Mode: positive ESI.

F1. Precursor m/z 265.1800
strong (>30%): 219.138 [C14H19O2+ loss of C2H6O] 247.170 [C16H23O2+ loss of H2O] 265.184
medium (5-30%): 81.070 [C6H9+] 89.060 95.086 [C7H11+] 105.070 [C8H9+] 107.086 [C8H11+] 119.086 [C9H11+] 121.101 [C9H13+] 145.101 [C11H13+] 149.096 [C10H13O+] 159.117 [C12H15+] 191.106 [C12H15O2+ loss of C4H10O] 201.164 [C15H21+ loss of CH2O2 + H2O] 205.122 [C13H17O2+ loss of C3H8O] 219.173 233.154 [C15H21O2+ loss of CH4O]
Assignment: Ion formula C16H25O3+; adduct and structure open. (p = 0.99). Eluted at 575 s.

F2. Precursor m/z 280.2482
strong (>30%): 89.060 151.097 [C6H15O4+]
medium (5-30%): 107.070 [C4H11O3+] 133.086 263.222 [C14H31O4+ loss of NH3]
Assignment: C14H34NO4+; most likely C14H30O4 as [M+NH4]+. No structure assigned. Likely class: Organooxygen compounds. (p = 0.99). Eluted at 577 s.
Chance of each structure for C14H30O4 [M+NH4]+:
2-[2-(2-octoxyethoxy)ethoxy]ethanol, CCCCCCCCOCCOCCOCCO 0.43
other 0.57

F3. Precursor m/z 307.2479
strong (>30%): 89.060 [C4H9O2+] 133.086 [C6H13O3+] 195.123 [C8H19O5+]
medium (5-30%): 95.086 [C7H11+] 105.034 105.070 [C8H9+] 107.085 [C8H11+] 119.086 [C9H11+] 121.101 [C9H13+] 123.081 [C8H11O+] 133.065 133.101 [C10H13+] 145.101 [C11H13+] 215.107 219.138 243.101 289.180 289.216
Assignment: C16H35O5+; most likely C16H34O5 as [M+H]+. No structure assigned. Likely class: Organooxygen compounds. (p = 0.97). Eluted at 579 s.
Chance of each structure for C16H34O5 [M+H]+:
CCCCCCCCOCCOCCOCCOCCO 0.28
other 0.72

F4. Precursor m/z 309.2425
strong (>30%): 81.070 [C6H9+] 93.070 [C7H9+] 95.086 [C7H11+] 277.217 [C18H29O2+ loss of CH4O] 291.243 309.241 [C19H33O3+ precursor]
medium (5-30%): 95.049 [C6H7O+] 99.081 [C6H11O+] 105.070 [C8H9+] 107.086 [C8H11+] 109.101 [C8H13+] 119.086 [C9H11+] 121.101 [C9H13+] 123.081 [C8H11O+] 133.101 [C10H13+] 145.101 [C11H13+] 151.112 [C10H15O+] 291.196
Assignment: Ion formula C19H33O3+; adduct and structure open. (p = 1.00). Eluted at 580 s.

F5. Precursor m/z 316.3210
strong (>30%): 316.321 [C19H42NO2+ precursor]
medium (5-30%): 88.076 106.086
weak (<5%): 85.101 [C6H13+] 298.310 [C19H40NO+ loss of H2O]
Assignment: Ion formula C19H42NO2+; adduct and structure open. (p = 1.00). Eluted at 581 s.

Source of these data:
Source given for the study: environmental samples
Instrument: Q Exactive
Study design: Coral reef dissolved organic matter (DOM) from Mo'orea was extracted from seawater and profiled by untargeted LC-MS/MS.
Setting: coral reef, Mo'orea
Material: seawater DOM (PPL extract)
Method: Q Exactive LC-MS/MS, PPL extract
Project: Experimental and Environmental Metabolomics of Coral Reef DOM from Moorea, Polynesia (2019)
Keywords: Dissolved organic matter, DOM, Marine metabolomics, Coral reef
